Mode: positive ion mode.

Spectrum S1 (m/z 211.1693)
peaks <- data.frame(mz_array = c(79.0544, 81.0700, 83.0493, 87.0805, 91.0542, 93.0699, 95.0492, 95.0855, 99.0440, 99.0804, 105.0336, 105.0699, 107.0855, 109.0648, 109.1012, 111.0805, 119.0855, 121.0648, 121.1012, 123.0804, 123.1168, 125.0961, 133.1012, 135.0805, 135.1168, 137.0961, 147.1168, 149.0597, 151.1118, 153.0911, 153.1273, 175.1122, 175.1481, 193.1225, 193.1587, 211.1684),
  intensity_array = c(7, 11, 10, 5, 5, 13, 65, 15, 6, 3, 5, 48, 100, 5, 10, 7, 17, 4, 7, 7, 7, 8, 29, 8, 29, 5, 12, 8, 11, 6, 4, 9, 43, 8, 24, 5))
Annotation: Likely formula C13H22O2 ([M+H]+, ion C13H23O2+). Confidence 0.91. tR 6.4 min.
Peak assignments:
- 211.1684 precursor
- 193.1587 C13H21O+ loss of H2O
- 175.1481 C13H19+ loss of 2 H2O
- 153.1273 C10H17O+ loss of C3H6O
- 153.0911 C9H13O2+ loss of C4H10
- 151.1118 C10H15O+ loss of C3H8O
- 147.1168 C11H15+ loss of C2H8O2
- 137.0961 C9H13O+ loss of C4H10O
- 135.1168 C10H15+ loss of C3H8O2
- 125.0961 C8H13O+ loss of C5H10O
- 123.1168 C9H15+ loss of C4H8O2
- 111.0805 C7H11O+ loss of C6H12O
- 109.1012 C8H13+ loss of C5H10O2
- 109.0648 C7H9O+ loss of C6H14O
- 107.0855 C8H11+ loss of C5H12O2
- 105.0699 C8H9+ loss of C5H14O2
- 99.0440 C5H7O2+ loss of C8H16
- 95.0855 C7H11+ loss of C6H12O2
- 95.0492 C6H7O+ loss of C7H16O
- 93.0699 C7H9+ loss of C6H14O2
- 91.0542 C7H7+ loss of C6H16O2
- 87.0805 C5H11O+ loss of C8H12O
- 83.0493 C5H7O+ loss of C8H16O
- 81.0700 C6H9+ loss of C7H14O2
- 79.0544 C6H7+ loss of C7H16O2

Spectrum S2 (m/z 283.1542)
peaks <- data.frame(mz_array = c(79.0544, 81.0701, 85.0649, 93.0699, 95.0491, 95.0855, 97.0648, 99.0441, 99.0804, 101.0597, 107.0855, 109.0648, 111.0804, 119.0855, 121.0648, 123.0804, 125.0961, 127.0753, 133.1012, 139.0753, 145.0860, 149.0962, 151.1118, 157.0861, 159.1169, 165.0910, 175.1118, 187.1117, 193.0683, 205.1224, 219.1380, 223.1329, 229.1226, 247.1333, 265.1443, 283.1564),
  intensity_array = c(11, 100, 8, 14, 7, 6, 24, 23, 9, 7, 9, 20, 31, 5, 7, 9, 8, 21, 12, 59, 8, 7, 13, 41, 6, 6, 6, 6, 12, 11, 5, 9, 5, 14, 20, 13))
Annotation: Ion formula C15H23O5+; adduct and structure open. Confidence 1.00. tR 6.4 min.
Peak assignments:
- 283.1564 precursor
- 265.1443 C15H21O4+ loss of H2O
- 247.1333 C15H19O3+ loss of 2 H2O
- 229.1226 C15H17O2+ loss of 3 H2O
- 223.1329 C13H19O3+ loss of C2H4O2
- 219.1380 C14H19O2+ loss of CH2O2 + H2O
- 205.1224 C13H17O2+ loss of C2H6O3
- 187.1117 C13H15O+ loss of C2H8O4
- 175.1118 C12H15O+ loss of C3H8O4
- 165.0910 C10H13O2+ loss of C5H10O3
- 159.1169 C12H15+ loss of C3H8O5
- 157.0861 C8H13O3+ loss of C7H10O2
- 151.1118 C10H15O+ loss of C5H8O4
- 145.0860 C7H13O3+ loss of C8H10O2
- 139.0753 C8H11O2+ loss of C7H12O3
- 127.0753 C7H11O2+ loss of C8H12O3
- 125.0961 C8H13O+ loss of C7H10O4
- 121.0648 C8H9O+ loss of C7H14O4
- 119.0855 C9H11+ loss of C6H12O5
- 111.0804 C7H11O+ loss of C8H12O4
- 109.0648 C7H9O+ loss of C8H14O4
- 107.0855 C8H11+ loss of C7H12O5
- 101.0597 C5H9O2+ loss of C10H14O3
- 99.0804 C6H11O+ loss of C9H12O4
- 99.0441 C5H7O2+ loss of C10H16O3
- 97.0648 C6H9O+ loss of C9H14O4
- 95.0855 C7H11+ loss of C8H12O5
- 95.0491 C6H7O+ loss of C9H16O4
- 93.0699 C7H9+ loss of C8H14O5
- 85.0649 C5H9O+ loss of C10H14O4
- 81.0701 C6H9+
- 79.0544 C6H7+

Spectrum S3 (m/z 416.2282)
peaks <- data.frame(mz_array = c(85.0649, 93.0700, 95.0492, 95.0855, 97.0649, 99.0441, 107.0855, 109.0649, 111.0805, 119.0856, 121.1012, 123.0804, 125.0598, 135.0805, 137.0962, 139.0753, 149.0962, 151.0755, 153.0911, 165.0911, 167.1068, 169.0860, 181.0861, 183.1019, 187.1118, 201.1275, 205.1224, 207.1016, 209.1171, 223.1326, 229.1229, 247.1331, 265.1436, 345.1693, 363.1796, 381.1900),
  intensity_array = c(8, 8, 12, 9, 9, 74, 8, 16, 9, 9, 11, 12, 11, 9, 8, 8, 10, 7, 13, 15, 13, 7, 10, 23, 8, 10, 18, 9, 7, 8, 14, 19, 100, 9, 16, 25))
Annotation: Likely formula C20H30O8 ([M+NH4]+, ion C20H34NO8+). Confidence 0.96. tR 6.4 min.
Peak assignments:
- 381.1900 C20H29O7+ loss of H2O + NH3
- 363.1796 C20H27O6+ loss of 2 H2O + NH3
- 345.1693 C20H25O5+ loss of H9NO3
- 265.1436 C15H21O4+ loss of C5H13NO4
- 223.1326 C13H19O3+ loss of C7H15NO5
- 209.1171 C12H17O3+
- 207.1016 C12H15O3+
- 205.1224 C13H17O2+
- 201.1275 C14H17O+
- 187.1118 C13H15O+
- 183.1019 C10H15O3+
- 181.0861 C10H13O3+
- 169.0860 C9H13O3+
- 167.1068 C10H15O2+
- 165.0911 C10H13O2+
- 153.0911 C9H13O2+
- 151.0755 C9H11O2+
- 139.0753 C8H11O2+
- 137.0962 C9H13O+
- 125.0598 C7H9O2+
- 119.0856 C9H11+
- 111.0805 C7H11O+
- 109.0649 C7H9O+
- 107.0855 C8H11+
- 99.0441 C5H7O2+
- 97.0649 C6H9O+
- 95.0855 C7H11+
- 95.0492 C6H7O+
- 93.0700 C7H9+
- 85.0649 C5H9O+

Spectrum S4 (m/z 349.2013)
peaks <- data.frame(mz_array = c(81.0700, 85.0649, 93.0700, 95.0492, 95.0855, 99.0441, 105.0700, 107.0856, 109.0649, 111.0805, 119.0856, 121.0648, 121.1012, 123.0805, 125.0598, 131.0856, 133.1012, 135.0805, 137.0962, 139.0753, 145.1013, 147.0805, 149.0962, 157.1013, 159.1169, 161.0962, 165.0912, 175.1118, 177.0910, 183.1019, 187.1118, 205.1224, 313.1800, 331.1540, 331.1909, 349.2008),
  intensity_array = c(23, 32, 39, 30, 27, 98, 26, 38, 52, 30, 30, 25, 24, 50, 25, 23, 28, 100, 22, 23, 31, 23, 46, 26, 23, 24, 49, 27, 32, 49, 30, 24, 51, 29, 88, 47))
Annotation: Ion formula C20H29O5+; adduct and structure open. Confidence 0.99. tR 6.4 min.
Peak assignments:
- 349.2008 precursor
- 331.1909 C20H27O4+ loss of H2O
- 313.1800 C20H25O3+ loss of 2 H2O
- 205.1224 C13H17O2+ loss of C7H12O3
- 187.1118 C13H15O+ loss of C7H14O4
- 183.1019 C10H15O3+ loss of C10H14O2
- 177.0910 C11H13O2+ loss of C9H16O3
- 175.1118 C12H15O+ loss of C8H14O4
- 165.0912 C10H13O2+ loss of C10H16O3
- 161.0962 C11H13O+ loss of C9H16O4
- 159.1169 C12H15+ loss of C8H14O5
- 157.1013 C12H13+ loss of C8H16O5
- 147.0805 C10H11O+
- 145.1013 C11H13+
- 139.0753 C8H11O2+
- 137.0962 C9H13O+
- 131.0856 C10H11+
- 125.0598 C7H9O2+
- 121.0648 C8H9O+
- 119.0856 C9H11+
- 111.0805 C7H11O+
- 109.0649 C7H9O+
- 107.0856 C8H11+
- 105.0700 C8H9+
- 99.0441 C5H7O2+
- 95.0855 C7H11+
- 95.0492 C6H7O+
- 93.0700 C7H9+
- 85.0649 C5H9O+
- 81.0700 C6H9+

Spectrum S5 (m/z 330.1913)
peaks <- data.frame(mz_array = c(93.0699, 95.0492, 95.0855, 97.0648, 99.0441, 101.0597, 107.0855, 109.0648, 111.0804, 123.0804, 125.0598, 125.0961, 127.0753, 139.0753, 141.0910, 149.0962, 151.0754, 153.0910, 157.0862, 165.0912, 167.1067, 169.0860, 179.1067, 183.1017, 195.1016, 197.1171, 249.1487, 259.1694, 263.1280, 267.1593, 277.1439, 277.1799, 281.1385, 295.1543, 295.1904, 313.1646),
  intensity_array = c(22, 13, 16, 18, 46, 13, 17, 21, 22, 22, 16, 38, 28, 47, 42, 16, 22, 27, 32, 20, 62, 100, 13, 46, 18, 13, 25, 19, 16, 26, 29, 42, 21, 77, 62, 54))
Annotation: Likely formula C16H24O6 ([M+NH4]+, ion C16H28NO6+). Confidence 0.99. tR 6.5 min.
Peak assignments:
- 313.1646 C16H25O6+ loss of NH3
- 295.1543 C16H23O5+ loss of H2O + NH3
- 281.1385 C15H21O5+ loss of CH7NO
- 277.1439 C16H21O4+ loss of 2 H2O + NH3
- 267.1593 C15H23O4+ loss of CH5NO2
- 263.1280 C15H19O4+ loss of CH9NO2
- 249.1487 C15H21O3+ loss of CH7NO3
- 197.1171 C11H17O3+ loss of C5H11NO3
- 195.1016 C11H15O3+ loss of C5H13NO3
- 183.1017 C10H15O3+ loss of C6H13NO3
- 179.1067 C11H15O2+ loss of C5H13NO4
- 169.0860 C9H13O3+ loss of C7H15NO3
- 167.1067 C10H15O2+ loss of C6H13NO4
- 165.0912 C10H13O2+ loss of C6H15NO4
- 157.0862 C8H13O3+ loss of C8H15NO3
- 153.0910 C9H13O2+ loss of C7H15NO4
- 151.0754 C9H11O2+ loss of C7H17NO4
- 141.0910 C8H13O2+ loss of C8H15NO4
- 139.0753 C8H11O2+ loss of C8H17NO4
- 127.0753 C7H11O2+
- 125.0961 C8H13O+
- 125.0598 C7H9O2+
- 111.0804 C7H11O+
- 109.0648 C7H9O+
- 107.0855 C8H11+
- 101.0597 C5H9O2+
- 99.0441 C5H7O2+
- 97.0648 C6H9O+
- 95.0855 C7H11+
- 95.0492 C6H7O+
- 93.0699 C7H9+

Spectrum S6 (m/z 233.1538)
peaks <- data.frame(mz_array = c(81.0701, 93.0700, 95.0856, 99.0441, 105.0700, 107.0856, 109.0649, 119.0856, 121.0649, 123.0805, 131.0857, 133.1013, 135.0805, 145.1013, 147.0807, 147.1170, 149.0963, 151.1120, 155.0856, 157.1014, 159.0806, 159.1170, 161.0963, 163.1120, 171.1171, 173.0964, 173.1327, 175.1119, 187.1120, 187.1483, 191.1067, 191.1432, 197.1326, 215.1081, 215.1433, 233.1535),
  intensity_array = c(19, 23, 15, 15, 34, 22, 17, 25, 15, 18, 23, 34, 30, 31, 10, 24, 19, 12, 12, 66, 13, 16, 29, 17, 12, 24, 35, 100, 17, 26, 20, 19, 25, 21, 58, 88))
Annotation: Ion formula C15H21O2+; adduct and structure open. Confidence 1.00. tR 6.5 min.
Peak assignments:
- 233.1535 precursor
- 215.1433 C15H19O+ loss of H2O
- 197.1326 C15H17+ loss of 2 H2O
- 191.1432 C13H19O+ loss of C2H2O
- 191.1067 C12H15O2+ loss of C3H6
- 187.1483 C14H19+ loss of CH2O2
- 187.1120 C13H15O+ loss of C2H6O
- 175.1119 C12H15O+ loss of C3H6O
- 173.1327 C13H17+ loss of C2H4O2
- 173.0964 C12H13O+ loss of C3H8O
- 171.1171 C13H15+ loss of C2H6O2
- 163.1120 C11H15O+ loss of C4H6O
- 161.0963 C11H13O+ loss of C4H8O
- 159.1170 C12H15+ loss of C3H6O2
- 159.0806 C11H11O+ loss of C4H10O
- 157.1014 C12H13+ loss of C3H8O2
- 155.0856 C12H11+ loss of C3H10O2
- 151.1120 C10H15O+ loss of C5H6O
- 147.1170 C11H15+ loss of C4H6O2
- 147.0807 C10H11O+ loss of C5H10O
- 145.1013 C11H13+ loss of C4H8O2
- 131.0857 C10H11+ loss of C5H10O2
- 121.0649 C8H9O+ loss of C7H12O
- 119.0856 C9H11+ loss of C6H10O2
- 109.0649 C7H9O+ loss of C8H12O
- 107.0856 C8H11+ loss of C7H10O2
- 105.0700 C8H9+ loss of C7H12O2
- 99.0441 C5H7O2+ loss of C10H14
- 95.0856 C7H11+ loss of C8H10O2
- 93.0700 C7H9+ loss of C8H12O2
- 81.0701 C6H9+ loss of C9H12O2

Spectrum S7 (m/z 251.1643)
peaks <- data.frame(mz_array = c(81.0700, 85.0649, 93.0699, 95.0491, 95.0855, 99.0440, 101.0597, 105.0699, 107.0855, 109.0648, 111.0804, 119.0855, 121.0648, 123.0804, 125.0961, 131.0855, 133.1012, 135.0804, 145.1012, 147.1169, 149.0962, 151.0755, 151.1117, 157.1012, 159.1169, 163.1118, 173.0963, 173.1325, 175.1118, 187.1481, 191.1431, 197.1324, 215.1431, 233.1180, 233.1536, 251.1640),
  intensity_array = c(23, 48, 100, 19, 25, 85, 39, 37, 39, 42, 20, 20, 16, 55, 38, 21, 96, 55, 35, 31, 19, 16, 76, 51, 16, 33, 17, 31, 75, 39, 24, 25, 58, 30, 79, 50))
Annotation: Ion formula C15H23O3+; adduct and structure open. Confidence 1.00. tR 6.5 min.
Peak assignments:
- 251.1640 precursor
- 233.1536 C15H21O2+ loss of H2O
- 215.1431 C15H19O+ loss of 2 H2O
- 197.1324 C15H17+ loss of 3 H2O
- 191.1431 C13H19O+ loss of C2H4O2
- 187.1481 C14H19+ loss of CH2O2 + H2O
- 175.1118 C12H15O+ loss of C3H8O2
- 173.1325 C13H17+ loss of C2H6O3
- 173.0963 C12H13O+ loss of C3H10O2
- 163.1118 C11H15O+ loss of C4H8O2
- 159.1169 C12H15+ loss of C3H8O3
- 157.1012 C12H13+ loss of C3H10O3
- 151.1117 C10H15O+ loss of C5H8O2
- 151.0755 C9H11O2+ loss of C6H12O
- 147.1169 C11H15+ loss of C4H8O3
- 145.1012 C11H13+ loss of C4H10O3
- 131.0855 C10H11+ loss of C5H12O3
- 125.0961 C8H13O+ loss of C7H10O2
- 121.0648 C8H9O+ loss of C7H14O2
- 119.0855 C9H11+ loss of C6H12O3
- 111.0804 C7H11O+ loss of C8H12O2
- 109.0648 C7H9O+ loss of C8H14O2
- 107.0855 C8H11+ loss of C7H12O3
- 105.0699 C8H9+ loss of C7H14O3
- 101.0597 C5H9O2+ loss of C10H14O
- 99.0440 C5H7O2+ loss of C10H16O
- 95.0855 C7H11+ loss of C8H12O3
- 95.0491 C6H7O+ loss of C9H16O2
- 93.0699 C7H9+ loss of C8H14O3
- 85.0649 C5H9O+ loss of C10H14O2
- 81.0700 C6H9+ loss of C9H14O3

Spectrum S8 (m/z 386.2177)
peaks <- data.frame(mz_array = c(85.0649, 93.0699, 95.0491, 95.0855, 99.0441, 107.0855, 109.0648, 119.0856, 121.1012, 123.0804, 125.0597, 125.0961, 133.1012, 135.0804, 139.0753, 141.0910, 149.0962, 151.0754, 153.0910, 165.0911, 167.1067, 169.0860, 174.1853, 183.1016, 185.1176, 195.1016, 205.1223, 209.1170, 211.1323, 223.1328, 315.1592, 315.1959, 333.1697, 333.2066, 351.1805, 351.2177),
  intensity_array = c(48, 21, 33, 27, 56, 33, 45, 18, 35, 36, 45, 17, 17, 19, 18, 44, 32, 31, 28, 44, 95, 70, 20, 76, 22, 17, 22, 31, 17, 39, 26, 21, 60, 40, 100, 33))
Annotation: Ion formula C19H32NO7+; adduct and structure open. Confidence 0.98. tR 6.5 min.
Peak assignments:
- 351.1805 C19H27O6+ loss of H2O + NH3
- 333.1697 C19H25O5+ loss of 2 H2O + NH3
- 315.1592 C19H23O4+ loss of H9NO3
- 223.1328 C13H19O3+ loss of C6H13NO4
- 211.1323 C12H19O3+ loss of C7H13NO4
- 209.1170 C12H17O3+ loss of C7H15NO4
- 205.1223 C13H17O2+ loss of C6H15NO5
- 195.1016 C11H15O3+ loss of C8H17NO4
- 185.1176 C10H17O3+
- 183.1016 C10H15O3+
- 174.1853 C10H24NO+
- 169.0860 C9H13O3+
- 167.1067 C10H15O2+
- 165.0911 C10H13O2+
- 153.0910 C9H13O2+
- 151.0754 C9H11O2+
- 141.0910 C8H13O2+
- 139.0753 C8H11O2+
- 125.0961 C8H13O+
- 125.0597 C7H9O2+
- 119.0856 C9H11+
- 109.0648 C7H9O+
- 107.0855 C8H11+
- 99.0441 C5H7O2+
- 95.0855 C7H11+
- 95.0491 C6H7O+
- 93.0699 C7H9+
- 85.0649 C5H9O+

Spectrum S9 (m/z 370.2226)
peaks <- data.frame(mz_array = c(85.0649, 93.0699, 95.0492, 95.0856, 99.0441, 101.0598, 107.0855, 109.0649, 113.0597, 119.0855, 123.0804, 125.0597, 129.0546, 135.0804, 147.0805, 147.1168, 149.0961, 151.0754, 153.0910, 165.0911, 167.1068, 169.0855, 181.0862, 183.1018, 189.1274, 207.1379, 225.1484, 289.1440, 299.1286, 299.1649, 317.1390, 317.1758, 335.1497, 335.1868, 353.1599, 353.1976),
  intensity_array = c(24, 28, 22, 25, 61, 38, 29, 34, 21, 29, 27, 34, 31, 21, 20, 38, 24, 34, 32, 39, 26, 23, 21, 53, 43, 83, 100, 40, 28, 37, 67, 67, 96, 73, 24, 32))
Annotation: Likely formula C19H28O6 ([M+NH4]+, ion C19H32NO6+). Confidence 0.96. tR 6.5 min.
Peak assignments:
- 317.1758 C19H25O4+ loss of 2 H2O + NH3
- 299.1649 C19H23O3+ loss of H9NO3
- 289.1440 C17H21O4+ loss of C2H11NO2
- 225.1484 C13H21O3+ loss of C6H11NO3
- 207.1379 C13H19O2+ loss of C6H13NO4
- 189.1274 C13H17O+ loss of C6H15NO5
- 183.1018 C10H15O3+ loss of C9H17NO3
- 181.0862 C10H13O3+ loss of C9H19NO3
- 169.0855 C9H13O3+
- 167.1068 C10H15O2+
- 165.0911 C10H13O2+
- 153.0910 C9H13O2+
- 151.0754 C9H11O2+
- 147.1168 C11H15+
- 147.0805 C10H11O+
- 129.0546 C6H9O3+
- 125.0597 C7H9O2+
- 119.0855 C9H11+
- 113.0597 C6H9O2+
- 109.0649 C7H9O+
- 107.0855 C8H11+
- 101.0598 C5H9O2+
- 99.0441 C5H7O2+
- 95.0856 C7H11+
- 95.0492 C6H7O+
- 93.0699 C7H9+
- 85.0649 C5H9O+

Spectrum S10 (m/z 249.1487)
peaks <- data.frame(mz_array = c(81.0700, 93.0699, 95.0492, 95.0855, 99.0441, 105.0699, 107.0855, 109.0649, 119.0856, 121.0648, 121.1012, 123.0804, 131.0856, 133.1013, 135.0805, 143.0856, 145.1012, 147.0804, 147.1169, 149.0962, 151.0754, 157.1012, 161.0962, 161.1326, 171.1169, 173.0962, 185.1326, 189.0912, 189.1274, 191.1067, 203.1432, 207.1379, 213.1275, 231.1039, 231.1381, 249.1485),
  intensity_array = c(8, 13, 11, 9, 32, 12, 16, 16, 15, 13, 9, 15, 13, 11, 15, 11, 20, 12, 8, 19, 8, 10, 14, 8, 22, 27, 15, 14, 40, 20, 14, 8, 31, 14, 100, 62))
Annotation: Ion formula C15H21O3+; adduct and structure open. Confidence 1.00. tR 6.5 min.
Peak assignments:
- 249.1485 precursor
- 231.1381 C15H19O2+ loss of H2O
- 213.1275 C15H17O+ loss of 2 H2O
- 207.1379 C13H19O2+ loss of C2H2O
- 203.1432 C14H19O+ loss of CH2O2
- 191.1067 C12H15O2+ loss of C3H6O
- 189.1274 C13H17O+ loss of C2H4O2
- 189.0912 C12H13O2+ loss of C3H8O
- 185.1326 C14H17+ loss of CH2O2 + H2O
- 173.0962 C12H13O+ loss of C3H8O2
- 171.1169 C13H15+ loss of C2H6O3
- 161.1326 C12H17+ loss of C3H4O3
- 161.0962 C11H13O+ loss of C4H8O2
- 157.1012 C12H13+ loss of C3H8O3
- 151.0754 C9H11O2+ loss of C6H10O
- 147.1169 C11H15+ loss of C4H6O3
- 147.0804 C10H11O+ loss of C5H10O2
- 145.1012 C11H13+ loss of C4H8O3
- 143.0856 C11H11+ loss of C4H10O3
- 131.0856 C10H11+ loss of C5H10O3
- 121.0648 C8H9O+ loss of C7H12O2
- 119.0856 C9H11+ loss of C6H10O3
- 109.0649 C7H9O+ loss of C8H12O2
- 107.0855 C8H11+ loss of C7H10O3
- 105.0699 C8H9+ loss of C7H12O3
- 99.0441 C5H7O2+ loss of C10H14O
- 95.0855 C7H11+ loss of C8H10O3
- 95.0492 C6H7O+ loss of C9H14O2
- 93.0699 C7H9+ loss of C8H12O3
- 81.0700 C6H9+ loss of C9H12O3

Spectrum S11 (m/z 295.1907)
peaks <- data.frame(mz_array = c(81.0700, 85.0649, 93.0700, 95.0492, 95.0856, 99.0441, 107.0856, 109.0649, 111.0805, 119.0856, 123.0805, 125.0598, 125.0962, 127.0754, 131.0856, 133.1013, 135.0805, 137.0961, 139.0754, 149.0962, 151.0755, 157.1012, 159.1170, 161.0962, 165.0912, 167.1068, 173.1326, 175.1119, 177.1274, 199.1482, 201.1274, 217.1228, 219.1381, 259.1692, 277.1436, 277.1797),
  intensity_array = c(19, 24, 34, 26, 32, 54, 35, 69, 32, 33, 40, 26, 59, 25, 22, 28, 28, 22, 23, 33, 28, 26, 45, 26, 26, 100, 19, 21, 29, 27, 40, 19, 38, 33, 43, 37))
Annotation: Ion formula C17H27O4+; adduct and structure open. Confidence 1.00. tR 6.5 min.
Peak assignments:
- 277.1797 C17H25O3+ loss of H2O
- 259.1692 C17H23O2+ loss of 2 H2O
- 219.1381 C14H19O2+ loss of C3H8O2
- 217.1228 C14H17O2+ loss of C3H10O2
- 201.1274 C14H17O+ loss of C3H10O3
- 199.1482 C15H19+ loss of C2H8O4
- 177.1274 C12H17O+ loss of C5H10O3
- 175.1119 C12H15O+ loss of C5H12O3
- 173.1326 C13H17+ loss of C4H10O4
- 167.1068 C10H15O2+ loss of C7H12O2
- 165.0912 C10H13O2+ loss of C7H14O2
- 161.0962 C11H13O+ loss of C6H14O3
- 159.1170 C12H15+ loss of C5H12O4
- 157.1012 C12H13+ loss of C5H14O4
- 151.0755 C9H11O2+ loss of C8H16O2
- 139.0754 C8H11O2+ loss of C9H16O2
- 137.0961 C9H13O+ loss of C8H14O3
- 131.0856 C10H11+ loss of C7H16O4
- 127.0754 C7H11O2+ loss of C10H16O2
- 125.0962 C8H13O+ loss of C9H14O3
- 125.0598 C7H9O2+ loss of C10H18O2
- 119.0856 C9H11+ loss of C8H16O4
- 111.0805 C7H11O+ loss of C10H16O3
- 109.0649 C7H9O+ loss of C10H18O3
- 107.0856 C8H11+ loss of C9H16O4
- 99.0441 C5H7O2+ loss of C12H20O2
- 95.0856 C7H11+
- 95.0492 C6H7O+
- 93.0700 C7H9+
- 85.0649 C5H9O+
- 81.0700 C6H9+

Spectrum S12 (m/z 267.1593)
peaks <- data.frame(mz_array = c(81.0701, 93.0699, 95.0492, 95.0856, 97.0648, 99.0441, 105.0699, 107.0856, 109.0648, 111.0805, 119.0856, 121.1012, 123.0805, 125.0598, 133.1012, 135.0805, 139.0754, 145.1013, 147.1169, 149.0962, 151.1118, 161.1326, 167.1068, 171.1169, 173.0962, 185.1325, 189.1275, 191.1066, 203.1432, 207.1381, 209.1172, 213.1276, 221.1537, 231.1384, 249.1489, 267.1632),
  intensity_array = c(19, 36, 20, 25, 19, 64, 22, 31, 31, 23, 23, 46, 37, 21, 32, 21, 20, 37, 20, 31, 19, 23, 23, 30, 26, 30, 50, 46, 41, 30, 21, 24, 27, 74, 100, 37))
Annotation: Ion formula C15H23O4+; adduct and structure open. Confidence 1.00. tR 6.5 min.
Peak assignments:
- 249.1489 C15H21O3+ loss of H2O
- 231.1384 C15H19O2+ loss of 2 H2O
- 221.1537 C14H21O2+ loss of CH2O2
- 213.1276 C15H17O+ loss of 3 H2O
- 209.1172 C12H17O3+ loss of C3H6O
- 207.1381 C13H19O2+ loss of C2H4O2
- 203.1432 C14H19O+ loss of CH2O2 + H2O
- 191.1066 C12H15O2+ loss of C3H8O2
- 189.1275 C13H17O+ loss of C2H6O3
- 185.1325 C14H17+ loss of CH6O4
- 173.0962 C12H13O+ loss of C3H10O3
- 171.1169 C13H15+ loss of C2H8O4
- 167.1068 C10H15O2+ loss of C5H8O2
- 161.1326 C12H17+ loss of C3H6O4
- 151.1118 C10H15O+ loss of C5H8O3
- 147.1169 C11H15+ loss of C4H8O4
- 145.1013 C11H13+ loss of C4H10O4
- 139.0754 C8H11O2+ loss of C7H12O2
- 125.0598 C7H9O2+ loss of C8H14O2
- 119.0856 C9H11+ loss of C6H12O4
- 111.0805 C7H11O+ loss of C8H12O3
- 109.0648 C7H9O+ loss of C8H14O3
- 107.0856 C8H11+ loss of C7H12O4
- 105.0699 C8H9+ loss of C7H14O4
- 99.0441 C5H7O2+ loss of C10H16O2
- 97.0648 C6H9O+ loss of C9H14O3
- 95.0856 C7H11+ loss of C8H12O4
- 95.0492 C6H7O+ loss of C9H16O3
- 93.0699 C7H9+ loss of C8H14O4
- 81.0701 C6H9+ loss of C9H14O4

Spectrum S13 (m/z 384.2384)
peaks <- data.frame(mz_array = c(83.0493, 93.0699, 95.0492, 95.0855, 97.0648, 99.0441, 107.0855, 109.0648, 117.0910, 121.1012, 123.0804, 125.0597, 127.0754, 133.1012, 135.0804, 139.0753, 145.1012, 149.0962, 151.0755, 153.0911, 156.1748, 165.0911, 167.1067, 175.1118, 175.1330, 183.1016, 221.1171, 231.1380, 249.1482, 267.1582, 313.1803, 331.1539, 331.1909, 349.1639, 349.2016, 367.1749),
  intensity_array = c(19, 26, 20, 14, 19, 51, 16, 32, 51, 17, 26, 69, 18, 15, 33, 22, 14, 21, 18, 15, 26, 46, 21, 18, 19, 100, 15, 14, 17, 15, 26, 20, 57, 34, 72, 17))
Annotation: Ion formula C20H34NO6+; adduct and structure open. Confidence 0.99. tR 6.5 min.
Peak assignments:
- 349.2016 C20H29O5+ loss of H2O + NH3
- 331.1909 C20H27O4+ loss of 2 H2O + NH3
- 313.1803 C20H25O3+ loss of H9NO3
- 249.1482 C15H21O3+ loss of C5H13NO3
- 221.1171 C13H17O3+ loss of C7H17NO3
- 183.1016 C10H15O3+
- 175.1330 C9H19O3+
- 175.1118 C12H15O+
- 167.1067 C10H15O2+
- 165.0911 C10H13O2+
- 156.1748 C10H22N+
- 153.0911 C9H13O2+
- 151.0755 C9H11O2+
- 145.1012 C11H13+
- 139.0753 C8H11O2+
- 127.0754 C7H11O2+
- 125.0597 C7H9O2+
- 117.0910 C6H13O2+
- 109.0648 C7H9O+
- 107.0855 C8H11+
- 99.0441 C5H7O2+
- 97.0648 C6H9O+
- 95.0855 C7H11+
- 95.0492 C6H7O+
- 93.0699 C7H9+
- 83.0493 C5H7O+

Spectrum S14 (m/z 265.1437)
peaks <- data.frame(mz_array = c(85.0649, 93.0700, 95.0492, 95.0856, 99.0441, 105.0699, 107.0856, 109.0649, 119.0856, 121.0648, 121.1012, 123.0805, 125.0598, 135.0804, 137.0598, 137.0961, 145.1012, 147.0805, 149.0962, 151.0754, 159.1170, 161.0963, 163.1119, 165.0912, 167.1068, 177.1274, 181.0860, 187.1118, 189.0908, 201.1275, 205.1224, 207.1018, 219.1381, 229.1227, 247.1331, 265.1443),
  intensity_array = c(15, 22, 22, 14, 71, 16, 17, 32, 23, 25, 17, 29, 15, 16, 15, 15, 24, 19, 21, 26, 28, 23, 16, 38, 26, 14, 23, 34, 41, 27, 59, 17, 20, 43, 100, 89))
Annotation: Ion formula C15H21O4+; adduct and structure open. Confidence 1.00. tR 6.5 min.
Peak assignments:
- 265.1443 precursor
- 247.1331 C15H19O3+ loss of H2O
- 229.1227 C15H17O2+ loss of 2 H2O
- 219.1381 C14H19O2+ loss of CH2O2
- 207.1018 C12H15O3+ loss of C3H6O
- 205.1224 C13H17O2+ loss of C2H4O2
- 201.1275 C14H17O+ loss of CH2O2 + H2O
- 189.0908 C12H13O2+ loss of C3H8O2
- 187.1118 C13H15O+ loss of C2H6O3
- 181.0860 C10H13O3+ loss of C5H8O
- 177.1274 C12H17O+ loss of C3H4O3
- 167.1068 C10H15O2+ loss of C5H6O2
- 165.0912 C10H13O2+ loss of C5H8O2
- 163.1119 C11H15O+ loss of C4H6O3
- 161.0963 C11H13O+ loss of C4H8O3
- 159.1170 C12H15+ loss of C3H6O4
- 151.0754 C9H11O2+ loss of C6H10O2
- 147.0805 C10H11O+ loss of C5H10O3
- 145.1012 C11H13+ loss of C4H8O4
- 137.0961 C9H13O+ loss of C6H8O3
- 137.0598 C8H9O2+ loss of C7H12O2
- 125.0598 C7H9O2+ loss of C8H12O2
- 121.0648 C8H9O+ loss of C7H12O3
- 119.0856 C9H11+ loss of C6H10O4
- 109.0649 C7H9O+ loss of C8H12O3
- 107.0856 C8H11+ loss of C7H10O4
- 105.0699 C8H9+ loss of C7H12O4
- 99.0441 C5H7O2+ loss of C10H14O2
- 95.0856 C7H11+ loss of C8H10O4
- 95.0492 C6H7O+ loss of C9H14O3
- 93.0700 C7H9+ loss of C8H12O4
- 85.0649 C5H9O+ loss of C10H12O3

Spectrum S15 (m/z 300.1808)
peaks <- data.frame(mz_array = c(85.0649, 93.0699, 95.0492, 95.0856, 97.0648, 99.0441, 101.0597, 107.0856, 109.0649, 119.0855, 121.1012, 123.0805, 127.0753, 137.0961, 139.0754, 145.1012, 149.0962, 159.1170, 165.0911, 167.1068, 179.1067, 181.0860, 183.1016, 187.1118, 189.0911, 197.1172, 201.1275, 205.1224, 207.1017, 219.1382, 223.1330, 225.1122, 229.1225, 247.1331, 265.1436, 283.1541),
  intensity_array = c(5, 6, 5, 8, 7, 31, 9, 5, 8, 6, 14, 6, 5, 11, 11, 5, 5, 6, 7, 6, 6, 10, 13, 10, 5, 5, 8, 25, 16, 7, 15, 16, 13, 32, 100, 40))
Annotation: Likely formula C15H22O5 ([M+NH4]+, ion C15H26NO5+). Confidence 0.99. tR 6.5 min.
Peak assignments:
- 283.1541 C15H23O5+ loss of NH3
- 265.1436 C15H21O4+ loss of H2O + NH3
- 247.1331 C15H19O3+ loss of 2 H2O + NH3
- 229.1225 C15H17O2+ loss of H9NO3
- 225.1122 C12H17O4+ loss of C3H9NO
- 223.1330 C13H19O3+ loss of C2H7NO2
- 219.1382 C14H19O2+ loss of CH7NO3
- 207.1017 C12H15O3+ loss of C3H11NO2
- 205.1224 C13H17O2+ loss of C2H9NO3
- 201.1275 C14H17O+ loss of CH9NO4
- 197.1172 C11H17O3+ loss of C4H9NO2
- 189.0911 C12H13O2+ loss of C3H13NO3
- 187.1118 C13H15O+ loss of C2H11NO4
- 183.1016 C10H15O3+ loss of C5H11NO2
- 181.0860 C10H13O3+ loss of C5H13NO2
- 179.1067 C11H15O2+ loss of C4H11NO3
- 167.1068 C10H15O2+ loss of C5H11NO3
- 165.0911 C10H13O2+ loss of C5H13NO3
- 159.1170 C12H15+ loss of C3H11NO5
- 145.1012 C11H13+ loss of C4H13NO5
- 139.0754 C8H11O2+ loss of C7H15NO3
- 137.0961 C9H13O+ loss of C6H13NO4
- 127.0753 C7H11O2+ loss of C8H15NO3
- 119.0855 C9H11+ loss of C6H15NO5
- 109.0649 C7H9O+ loss of C8H17NO4
- 107.0856 C8H11+ loss of C7H15NO5
- 101.0597 C5H9O2+ loss of C10H17NO3
- 99.0441 C5H7O2+
- 97.0648 C6H9O+
- 95.0856 C7H11+
- 95.0492 C6H7O+
- 93.0699 C7H9+
- 85.0649 C5H9O+

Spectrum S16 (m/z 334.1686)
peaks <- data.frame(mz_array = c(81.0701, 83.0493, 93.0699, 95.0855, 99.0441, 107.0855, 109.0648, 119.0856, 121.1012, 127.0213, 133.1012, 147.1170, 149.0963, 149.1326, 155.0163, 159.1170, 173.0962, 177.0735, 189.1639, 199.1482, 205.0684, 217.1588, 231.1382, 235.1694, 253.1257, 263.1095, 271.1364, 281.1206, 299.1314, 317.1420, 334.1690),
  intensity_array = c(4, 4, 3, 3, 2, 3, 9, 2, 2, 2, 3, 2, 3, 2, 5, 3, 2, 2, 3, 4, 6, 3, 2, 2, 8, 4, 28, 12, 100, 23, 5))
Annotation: Likely formula C15H24O5S ([M+NH4]+, ion C15H28NO5S+). Confidence 0.97. tR 6.5 min.
Peak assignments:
- 334.1690 precursor
- 317.1420 C15H25O5S+ loss of NH3
- 299.1314 C15H23O4S+ loss of H2O + NH3
- 281.1206 C15H21O3S+ loss of 2 H2O + NH3
- 271.1364 C14H23O3S+ loss of CH5NO2
- 253.1257 C14H21O2S+ loss of CH7NO3
- 205.0684 C12H13OS+ loss of C3H15NO4
- 155.0163 C7H7O2S+ loss of C8H21NO3
- 109.0648 C7H9O+

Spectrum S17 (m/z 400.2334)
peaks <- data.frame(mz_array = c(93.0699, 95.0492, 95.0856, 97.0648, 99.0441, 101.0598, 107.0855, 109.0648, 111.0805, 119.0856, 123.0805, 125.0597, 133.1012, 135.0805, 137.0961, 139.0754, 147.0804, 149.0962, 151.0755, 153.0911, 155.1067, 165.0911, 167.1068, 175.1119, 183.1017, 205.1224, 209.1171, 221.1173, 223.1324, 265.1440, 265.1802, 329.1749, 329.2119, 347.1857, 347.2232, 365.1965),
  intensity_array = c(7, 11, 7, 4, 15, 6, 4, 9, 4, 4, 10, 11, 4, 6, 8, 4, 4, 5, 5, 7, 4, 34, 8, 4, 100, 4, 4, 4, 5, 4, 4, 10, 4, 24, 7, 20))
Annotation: Likely formula C20H30O7 ([M+NH4]+, ion C20H34NO7+). Confidence 0.98. tR 6.5 min.
Peak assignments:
- 365.1965 C20H29O6+ loss of H2O + NH3
- 347.1857 C20H27O5+ loss of 2 H2O + NH3
- 329.1749 C20H25O4+ loss of H9NO3
- 223.1324 C13H19O3+ loss of C7H15NO4
- 183.1017 C10H15O3+
- 175.1119 C12H15O+
- 167.1068 C10H15O2+
- 165.0911 C10H13O2+
- 153.0911 C9H13O2+
- 151.0755 C9H11O2+
- 147.0804 C10H11O+
- 139.0754 C8H11O2+
- 137.0961 C9H13O+
- 125.0597 C7H9O2+
- 119.0856 C9H11+
- 111.0805 C7H11O+
- 109.0648 C7H9O+
- 107.0855 C8H11+
- 101.0598 C5H9O2+
- 99.0441 C5H7O2+
- 97.0648 C6H9O+
- 95.0856 C7H11+
- 95.0492 C6H7O+
- 93.0699 C7H9+

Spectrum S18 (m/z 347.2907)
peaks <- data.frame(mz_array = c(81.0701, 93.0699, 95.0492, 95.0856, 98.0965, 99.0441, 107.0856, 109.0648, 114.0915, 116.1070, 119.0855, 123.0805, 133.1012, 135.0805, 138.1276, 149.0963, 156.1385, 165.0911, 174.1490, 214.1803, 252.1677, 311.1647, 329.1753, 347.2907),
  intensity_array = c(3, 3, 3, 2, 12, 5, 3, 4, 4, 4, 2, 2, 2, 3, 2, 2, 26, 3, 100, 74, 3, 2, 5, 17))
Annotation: Ion formula C18H39N2O4+; adduct and structure open. Confidence 0.92. tR 6.5 min.
Peak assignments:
- 347.2907 precursor
- 214.1803 C12H24NO2+ loss of C6H15NO2
- 174.1490 C9H20NO2+ loss of C9H19NO2
- 156.1385 C9H18NO+ loss of C9H21NO3
- 116.1070 C6H14NO+
- 109.0648 C7H9O+
- 99.0441 C5H7O2+
- 98.0965 C6H12N+

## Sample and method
Source given for the study: environmental samples
Mass spectrometer: Q Exactive
Study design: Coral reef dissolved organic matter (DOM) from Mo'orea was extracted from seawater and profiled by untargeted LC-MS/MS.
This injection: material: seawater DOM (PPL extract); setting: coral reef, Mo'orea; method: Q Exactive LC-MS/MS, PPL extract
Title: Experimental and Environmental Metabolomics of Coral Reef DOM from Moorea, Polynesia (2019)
